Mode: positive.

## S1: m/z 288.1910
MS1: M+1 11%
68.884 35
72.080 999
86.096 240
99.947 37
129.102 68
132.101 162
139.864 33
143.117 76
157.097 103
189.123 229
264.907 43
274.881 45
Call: Ion C13H26N3O4+, likely [M+H]+ of C13H25N3O4; structure open. Class: Polypeptides. Elutes at 7.8 min. Energy setting: 35.
Possible structures for C13H25N3O4 [M+H]+ (probability): Val-Gly-Ile, CCC(C)C(NC(=O)CNC(=O)C(N)C(C)C)C(=O)O: 0.36; Val-Gly-Leu, CC(C)CC(NC(=O)CNC(=O)C(N)C(C)C)C(=O)O: 0.09; none of these: 0.55
Assigned peaks: m/z 72.080 C4H10N+; m/z 86.096 C5H12N+; m/z 129.102 C6H13N2O+; m/z 132.101 C6H14NO2+; m/z 143.117 C7H15N2O+; m/z 157.097 C7H13N2O2+; m/z 189.123 C8H17N2O3+

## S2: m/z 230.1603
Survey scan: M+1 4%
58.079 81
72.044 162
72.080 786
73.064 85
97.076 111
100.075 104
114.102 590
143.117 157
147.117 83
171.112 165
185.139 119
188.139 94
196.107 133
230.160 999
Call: Ion C9H20N5O2+, likely [M+H]+ of C9H19N5O2; structure open. Class: Carboxylic acids and derivatives. Elutes at 7.9 min. Energy setting: 35.
Possible structures for C9H19N5O2 [M+H]+ (probability): CC(NC=O)C(=O)NCCCCNC(=N)N (in silico): 0.16; none of these: 0.84
Assigned peaks: m/z 72.044 C3H6NO+; m/z 72.080 C4H10N+; m/z 73.064 C4H9O+; m/z 97.076 C5H9N2+; m/z 100.075 C5H10NO+; m/z 114.102 C5H12N3+; m/z 143.117 C7H15N2O+; m/z 171.112 C8H15N2O2+; m/z 185.139 C8H17N4O+; m/z 188.139 C8H18N3O2+; m/z 230.160 C9H20N5O2+ (precursor)

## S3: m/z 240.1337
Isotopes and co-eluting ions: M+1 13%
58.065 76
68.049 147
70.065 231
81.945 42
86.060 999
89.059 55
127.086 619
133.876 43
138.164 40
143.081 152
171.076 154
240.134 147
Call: Ion C11H18N3O3+, likely [M+H]+ of C11H17N3O3; structure open. Class: Carboxylic acids and derivatives. Elutes at 7.9 min. Energy setting: 35.
Assigned peaks: m/z 58.065 C3H8N+; m/z 68.049 C4H6N+; m/z 70.065 C4H8N+; m/z 86.060 C4H8NO+; m/z 127.086 C6H11N2O+; m/z 143.081 C6H11N2O2+; m/z 171.076 C7H11N2O3+; m/z 240.134 C11H18N3O3+ (precursor)

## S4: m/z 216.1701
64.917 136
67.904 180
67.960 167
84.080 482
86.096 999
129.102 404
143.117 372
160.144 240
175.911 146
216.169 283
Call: Composition C10H22N3O2+; not identified further. Class: Carboxylic acids and derivatives. Elutes at 7.9 min. Energy setting: 35.
Assigned peaks: m/z 84.080 C5H10N+; m/z 86.096 C5H12N+; m/z 129.102 C6H13N2O+; m/z 143.117 C7H15N2O+; m/z 160.144 C7H18N3O+; m/z 216.169 C10H22N3O2+ (precursor)

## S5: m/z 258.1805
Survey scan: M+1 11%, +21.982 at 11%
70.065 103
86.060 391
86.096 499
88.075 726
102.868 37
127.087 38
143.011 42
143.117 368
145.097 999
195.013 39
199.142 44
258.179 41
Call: Ion C12H24N3O3+, likely [M+H]+ of C12H23N3O3; structure open. Class: Carboxylic acids and derivatives. Elutes at 7.9 min. Energy setting: 35.
Possible structures for C12H23N3O3 [M+H]+ (probability): CC(C)CC(N)C(=O)NCC(=O)N1CCOCC1 (in silico): 0.14; 2-amino-3-methyl-N-(2-morpholin-4-yl-2-oxoethyl)pentanamide, CCC(C)C(N)C(=O)NCC(=O)N1CCOCC1: 0.04; none of these: 0.82
Assigned peaks: m/z 70.065 C4H8N+; m/z 86.060 C4H8NO+; m/z 86.096 C5H12N+; m/z 88.075 C4H10NO+; m/z 143.117 C7H15N2O+; m/z 145.097 C6H13N2O2+; m/z 199.142 C10H19N2O2+; m/z 258.179 C12H24N3O3+ (precursor)

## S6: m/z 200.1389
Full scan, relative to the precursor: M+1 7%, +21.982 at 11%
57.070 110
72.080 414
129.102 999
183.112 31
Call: Composition C9H18N3O2+; not identified further. Class: Carboxylic acids and derivatives. Elutes at 7.9 min. Energy setting: 35.
Assigned peaks: m/z 57.070 C4H9+; m/z 72.080 C4H10N+; m/z 129.102 C6H13N2O+

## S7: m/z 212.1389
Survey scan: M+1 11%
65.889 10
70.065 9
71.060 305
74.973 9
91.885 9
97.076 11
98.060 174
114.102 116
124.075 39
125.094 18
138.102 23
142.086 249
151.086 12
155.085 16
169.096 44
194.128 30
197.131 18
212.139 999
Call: Composition C10H18N3O2+; not identified further. Elutes at 7.9 min. Energy setting: 35.
Assigned peaks: m/z 71.060 C3H7N2+; m/z 98.060 C5H8NO+; m/z 114.102 C5H12N3+; m/z 124.075 C7H10NO+; m/z 138.102 C7H12N3+; m/z 142.086 C7H12NO2+; m/z 169.096 C8H13N2O2+; m/z 194.128 C10H16N3O+; m/z 212.139 C10H18N3O2+ (precursor)

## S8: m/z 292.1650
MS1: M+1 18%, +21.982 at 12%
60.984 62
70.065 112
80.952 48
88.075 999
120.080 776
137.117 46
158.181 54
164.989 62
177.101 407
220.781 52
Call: Ion C15H22N3O3+, likely [M+H]+ of C15H21N3O3; structure open. Class: Carboxylic acids and derivatives. Elutes at 7.9 min. Energy setting: 35.
Possible structures for C15H21N3O3 [M+H]+ (probability): NCC(=O)NC(Cc1ccccc1)C(=O)N1CCOCC1 (in silico): 0.15; NCC(=O)NC(Cc1ccccc1)C(=O)N1CCC(O)C1 (in silico): 0.08; none of these: 0.77
Assigned peaks: m/z 70.065 C4H8N+; m/z 88.075 C4H10NO+; m/z 120.080 C8H10N+; m/z 177.101 C10H13N2O+

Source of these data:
Source: Homo sapiens
MS platform: Obitrap ID-X Tribrid
Decomposition stage: Skeletonised
Time: 834 days post-mortem
Material: tibial bone
Clinical group: deceased body donor
Method: HILIC, positive ESI, metabolomics
Data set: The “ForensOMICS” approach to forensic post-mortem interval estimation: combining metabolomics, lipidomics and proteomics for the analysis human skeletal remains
